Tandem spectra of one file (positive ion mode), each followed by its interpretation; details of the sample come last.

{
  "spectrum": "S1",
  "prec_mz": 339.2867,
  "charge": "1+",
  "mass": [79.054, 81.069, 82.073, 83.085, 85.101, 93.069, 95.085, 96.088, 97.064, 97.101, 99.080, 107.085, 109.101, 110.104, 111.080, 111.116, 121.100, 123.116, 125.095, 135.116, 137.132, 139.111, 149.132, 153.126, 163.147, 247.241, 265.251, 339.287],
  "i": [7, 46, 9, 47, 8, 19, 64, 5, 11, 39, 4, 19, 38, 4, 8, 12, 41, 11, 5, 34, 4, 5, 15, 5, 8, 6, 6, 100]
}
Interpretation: Composition C21H39O3+; not identified further. Retention time: 145 s. CE 27.
Annotated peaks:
- 339.287 C21H39O3+ (precursor)
- 265.251 C18H33O+ (loss of C3H6O2)
- 247.241 C18H31+ (loss of C3H8O3)
- 163.147 C12H19+
- 153.126 C10H17O+
- 149.132 C11H17+
- 139.111 C9H15O+
- 137.132 C10H17+
- 135.116 C10H15+
- 125.095 C8H13O+
- 123.116 C9H15+
- 121.100 C9H13+
- 111.116 C8H15+
- 111.080 C7H11O+
- 109.101 C8H13+
- 107.085 C8H11+
- 99.080 C6H11O+
- 97.101 C7H13+
- 97.064 C6H9O+
- 95.085 C7H11+
- 93.069 C7H9+
- 85.101 C6H13+
- 83.085 C6H11+
- 81.069 C6H9+
- 79.054 C6H7+

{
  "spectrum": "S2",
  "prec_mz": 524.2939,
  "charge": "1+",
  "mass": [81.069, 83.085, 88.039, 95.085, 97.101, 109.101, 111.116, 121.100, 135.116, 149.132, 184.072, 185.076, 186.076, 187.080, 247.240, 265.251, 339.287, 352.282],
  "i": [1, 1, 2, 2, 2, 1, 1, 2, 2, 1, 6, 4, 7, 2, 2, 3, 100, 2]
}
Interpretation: Composition C24H47NO9P+; not identified further. Retention time: 145 s. CE 27.
Annotated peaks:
- 339.287 C21H39O3+
- 186.076 C8H12NO4+
- 184.072 C5H15NO4P+

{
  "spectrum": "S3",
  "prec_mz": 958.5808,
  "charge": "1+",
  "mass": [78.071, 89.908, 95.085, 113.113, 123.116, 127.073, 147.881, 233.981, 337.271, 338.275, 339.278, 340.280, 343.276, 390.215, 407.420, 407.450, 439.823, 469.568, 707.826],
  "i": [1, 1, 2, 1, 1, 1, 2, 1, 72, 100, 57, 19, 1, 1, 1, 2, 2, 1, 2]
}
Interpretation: Unknown. Retention time: 146 s. CE 27.

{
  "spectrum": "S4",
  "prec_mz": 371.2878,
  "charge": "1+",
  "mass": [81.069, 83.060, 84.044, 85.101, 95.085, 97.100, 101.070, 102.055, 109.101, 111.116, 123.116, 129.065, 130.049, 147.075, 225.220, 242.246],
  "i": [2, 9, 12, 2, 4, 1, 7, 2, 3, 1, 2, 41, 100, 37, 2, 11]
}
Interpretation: Ion C20H39N2O4+, likely [M+H]+ of C20H38N2O4; structure open. Retention time: 146 s. CE 27.
Annotated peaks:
- 242.246 C15H32NO+
- 147.075 C5H11N2O3+
- 130.049 C5H8NO3+
- 129.065 C5H9N2O2+
- 101.070 C4H9N2O+
- 84.044 C4H6NO+
- 83.060 C4H7N2+
Chance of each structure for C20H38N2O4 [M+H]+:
- 5-amino-5-oxo-2-(pentadecanoylamino)pentanoic acid, CCCCCCCCCCCCCCC(=O)NC(CCC(N)=O)C(=O)O (in silico) (0.09)
- other (0.91)

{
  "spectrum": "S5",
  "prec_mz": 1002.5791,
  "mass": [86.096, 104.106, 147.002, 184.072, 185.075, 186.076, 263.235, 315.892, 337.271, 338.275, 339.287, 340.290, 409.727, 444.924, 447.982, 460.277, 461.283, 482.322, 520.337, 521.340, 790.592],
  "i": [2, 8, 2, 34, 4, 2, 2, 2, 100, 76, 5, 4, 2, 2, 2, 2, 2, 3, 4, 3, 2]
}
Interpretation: No confident match or formula. Retention time: 148 s. CE 27.

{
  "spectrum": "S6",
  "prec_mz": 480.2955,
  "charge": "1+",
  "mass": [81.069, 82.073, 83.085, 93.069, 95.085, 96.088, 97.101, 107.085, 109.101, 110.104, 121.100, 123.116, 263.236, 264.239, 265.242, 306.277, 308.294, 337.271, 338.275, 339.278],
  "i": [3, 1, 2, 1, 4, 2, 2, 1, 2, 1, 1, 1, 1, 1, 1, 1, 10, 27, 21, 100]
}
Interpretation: No confident match or formula. Retention time: 149 s. CE 27.

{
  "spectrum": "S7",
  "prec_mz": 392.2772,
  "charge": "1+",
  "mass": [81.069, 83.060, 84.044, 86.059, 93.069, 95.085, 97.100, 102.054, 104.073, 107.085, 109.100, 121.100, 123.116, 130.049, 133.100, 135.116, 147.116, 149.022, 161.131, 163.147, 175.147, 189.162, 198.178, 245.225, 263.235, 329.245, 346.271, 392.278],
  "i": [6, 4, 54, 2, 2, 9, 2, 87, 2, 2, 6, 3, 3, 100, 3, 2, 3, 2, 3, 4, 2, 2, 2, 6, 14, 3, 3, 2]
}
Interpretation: Composition C23H38NO4+; not identified further. Retention time: 150 s. CE 27.
Annotated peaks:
- 392.278 C23H38NO4+ (precursor)
- 263.235 C18H31O+
- 245.225 C18H29+
- 130.049 C5H8NO3+
- 109.100 C8H13+
- 102.054 C4H8NO2+
- 95.085 C7H11+
- 84.044 C4H6NO+
- 81.069 C6H9+

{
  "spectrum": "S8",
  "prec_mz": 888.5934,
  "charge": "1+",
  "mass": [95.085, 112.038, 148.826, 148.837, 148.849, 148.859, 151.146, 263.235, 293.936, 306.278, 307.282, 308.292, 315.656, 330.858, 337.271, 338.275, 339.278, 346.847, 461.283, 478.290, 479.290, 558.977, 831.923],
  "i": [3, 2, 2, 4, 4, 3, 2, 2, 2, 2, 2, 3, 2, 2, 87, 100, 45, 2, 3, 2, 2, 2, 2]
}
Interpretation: No annotation. Retention time: 150 s. CE 27.

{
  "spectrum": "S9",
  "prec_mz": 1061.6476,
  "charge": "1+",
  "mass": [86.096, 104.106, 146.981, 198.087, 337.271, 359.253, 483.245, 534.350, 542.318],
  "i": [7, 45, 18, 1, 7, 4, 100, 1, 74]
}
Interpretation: Composition C52H100N2NaO14P2+; not identified further. Class: Glycerophospholipids. Retention time: 154 s. CE 27.
Annotated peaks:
- 104.106 C5H14NO+
- 86.096 C5H12N+

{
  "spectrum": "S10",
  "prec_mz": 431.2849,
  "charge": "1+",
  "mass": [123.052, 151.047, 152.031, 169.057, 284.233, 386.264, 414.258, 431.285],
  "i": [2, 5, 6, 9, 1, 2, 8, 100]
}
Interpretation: Ion C23H40N2NaO4+, likely [M+Na]+ of C23H40N2O4; structure open. Retention time: 156 s. CE 27.
Annotated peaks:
- 431.285 C23H40N2NaO4+ (precursor)
- 414.258 C23H37NNaO4+ (loss of NH3)
- 386.264 C22H37NNaO3+ (loss of CH3NO)
- 169.057 C5H10N2NaO3+
- 152.031 C5H7NNaO3+
- 151.047 C5H8N2NaO2+
- 123.052 C4H8N2NaO+

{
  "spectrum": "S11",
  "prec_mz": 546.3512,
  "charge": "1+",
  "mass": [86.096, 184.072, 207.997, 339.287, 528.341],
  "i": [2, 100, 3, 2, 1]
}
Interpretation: Composition C28H53NO7P+; not identified further. Retention time: 160 s. CE 27.
Annotated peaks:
- 184.072 C5H15NO4P+

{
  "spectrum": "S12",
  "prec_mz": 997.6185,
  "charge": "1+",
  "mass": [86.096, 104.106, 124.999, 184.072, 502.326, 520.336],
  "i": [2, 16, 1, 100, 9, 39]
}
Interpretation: Unknown. Retention time: 161 s. CE 27.

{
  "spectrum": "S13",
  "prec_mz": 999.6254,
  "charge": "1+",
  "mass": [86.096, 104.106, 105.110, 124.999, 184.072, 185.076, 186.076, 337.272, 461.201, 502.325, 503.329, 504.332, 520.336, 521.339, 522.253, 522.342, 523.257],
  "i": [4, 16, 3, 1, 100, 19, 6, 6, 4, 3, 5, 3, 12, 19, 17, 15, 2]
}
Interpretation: No annotation. Retention time: 161 s. CE 27.

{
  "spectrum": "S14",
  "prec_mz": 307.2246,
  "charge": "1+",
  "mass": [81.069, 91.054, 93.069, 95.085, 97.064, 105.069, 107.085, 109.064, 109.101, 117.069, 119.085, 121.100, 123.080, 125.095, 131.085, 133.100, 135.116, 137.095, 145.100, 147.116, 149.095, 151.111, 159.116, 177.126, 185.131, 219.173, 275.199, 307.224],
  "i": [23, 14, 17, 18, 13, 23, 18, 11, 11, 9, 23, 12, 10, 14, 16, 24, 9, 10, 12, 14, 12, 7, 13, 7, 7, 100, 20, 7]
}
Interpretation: Composition C19H31O3+; not identified further. Retention time: 161 s. CE 27.
Annotated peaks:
- 307.224 C19H31O3+ (precursor)
- 275.199 C18H27O2+ (loss of CH4O)
- 219.173 C15H23O+ (loss of C4H8O2)
- 177.126 C12H17O+
- 159.116 C12H15+
- 151.111 C10H15O+
- 149.095 C10H13O+
- 147.116 C11H15+
- 145.100 C11H13+
- 137.095 C9H13O+
- 135.116 C10H15+
- 133.100 C10H13+
- 131.085 C10H11+
- 125.095 C8H13O+
- 123.080 C8H11O+
- 121.100 C9H13+
- 119.085 C9H11+
- 117.069 C9H9+
- 109.101 C8H13+
- 109.064 C7H9O+
- 107.085 C8H11+
- 105.069 C8H9+
- 97.064 C6H9O+
- 95.085 C7H11+
- 93.069 C7H9+
- 91.054 C7H7+
- 81.069 C6H9+

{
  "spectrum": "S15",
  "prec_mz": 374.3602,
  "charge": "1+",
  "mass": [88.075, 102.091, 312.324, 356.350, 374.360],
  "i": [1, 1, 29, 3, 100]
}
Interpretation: Ion C22H48NO3+, likely [M+H]+ of C22H47NO3; structure open. Retention time: 163 s. CE 27.
Annotated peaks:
- 374.360 C22H48NO3+ (precursor)
- 356.350 C22H46NO2+ (loss of H2O)
- 312.324 C20H42NO+ (loss of C2H6O2)
Chance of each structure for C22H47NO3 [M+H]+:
- 2-[hexadecyl-[2-(2-hydroxyethoxy)ethyl]amino]ethanol, CCCCCCCCCCCCCCCCN(CCO)CCOCCO (0.41)
- other (0.59)

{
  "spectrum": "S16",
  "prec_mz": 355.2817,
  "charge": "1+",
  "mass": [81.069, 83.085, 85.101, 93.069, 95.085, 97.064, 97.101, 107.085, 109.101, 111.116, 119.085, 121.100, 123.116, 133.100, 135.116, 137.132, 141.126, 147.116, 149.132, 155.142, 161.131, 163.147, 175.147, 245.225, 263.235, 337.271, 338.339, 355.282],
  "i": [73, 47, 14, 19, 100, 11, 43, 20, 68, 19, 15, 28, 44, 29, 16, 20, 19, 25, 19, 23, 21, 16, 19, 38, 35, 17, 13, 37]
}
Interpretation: Composition C21H39O4+; not identified further. Retention time: 163 s. CE 27.
Annotated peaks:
- 355.282 C21H39O4+ (precursor)
- 337.271 C21H37O3+ (loss of H2O)
- 263.235 C18H31O+ (loss of C3H8O3)
- 245.225 C18H29+
- 175.147 C13H19+
- 163.147 C12H19+
- 161.131 C12H17+
- 155.142 C10H19O+
- 149.132 C11H17+
- 147.116 C11H15+
- 141.126 C9H17O+
- 137.132 C10H17+
- 135.116 C10H15+
- 133.100 C10H13+
- 123.116 C9H15+
- 121.100 C9H13+
- 119.085 C9H11+
- 111.116 C8H15+
- 109.101 C8H13+
- 107.085 C8H11+
- 97.101 C7H13+
- 97.064 C6H9O+
- 95.085 C7H11+
- 93.069 C7H9+
- 85.101 C6H13+
- 83.085 C6H11+
- 81.069 C6H9+

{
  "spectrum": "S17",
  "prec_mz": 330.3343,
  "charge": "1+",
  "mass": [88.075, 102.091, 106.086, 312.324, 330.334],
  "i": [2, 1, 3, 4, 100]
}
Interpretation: Composition C20H44NO2+; not identified further. Retention time: 168 s. CE 27.
Annotated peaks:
- 330.334 C20H44NO2+ (precursor)
- 312.324 C20H42NO+ (loss of H2O)

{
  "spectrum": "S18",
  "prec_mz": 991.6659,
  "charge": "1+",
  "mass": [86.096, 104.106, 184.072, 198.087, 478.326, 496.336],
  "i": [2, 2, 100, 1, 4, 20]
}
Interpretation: Composition C48H101N2O14P2+; not identified further. Class: Glycerophospholipids. Retention time: 176 s. CE 27.
Annotated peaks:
- 184.072 C5H15NO4P+

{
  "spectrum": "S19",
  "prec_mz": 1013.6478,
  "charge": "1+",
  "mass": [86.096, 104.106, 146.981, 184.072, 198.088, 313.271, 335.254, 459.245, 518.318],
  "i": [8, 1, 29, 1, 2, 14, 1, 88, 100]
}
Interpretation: Composition C48H100N2NaO14P2+; not identified further. Retention time: 176 s. CE 27.
Annotated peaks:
- 86.096 C5H12N+

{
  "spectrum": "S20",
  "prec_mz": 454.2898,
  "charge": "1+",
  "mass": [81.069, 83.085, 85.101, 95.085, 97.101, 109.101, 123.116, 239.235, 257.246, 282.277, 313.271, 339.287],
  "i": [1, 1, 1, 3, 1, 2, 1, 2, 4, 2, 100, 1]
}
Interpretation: Composition C21H45NO7P+; not identified further. Retention time: 177 s. CE 27.
Annotated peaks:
- 313.271 C19H37O3+

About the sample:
Organism or sample type: Helicoverpa armigera
Instrument: Thermo Fusion Tribrid Orbitrap
Study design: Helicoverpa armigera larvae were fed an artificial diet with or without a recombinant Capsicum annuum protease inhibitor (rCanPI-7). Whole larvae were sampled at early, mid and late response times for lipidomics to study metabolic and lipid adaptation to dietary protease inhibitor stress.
Method: positive mode
Treatment: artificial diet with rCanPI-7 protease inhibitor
Material: whole larvae
Time: late response (48 h)
Medium: artificial diet
Title: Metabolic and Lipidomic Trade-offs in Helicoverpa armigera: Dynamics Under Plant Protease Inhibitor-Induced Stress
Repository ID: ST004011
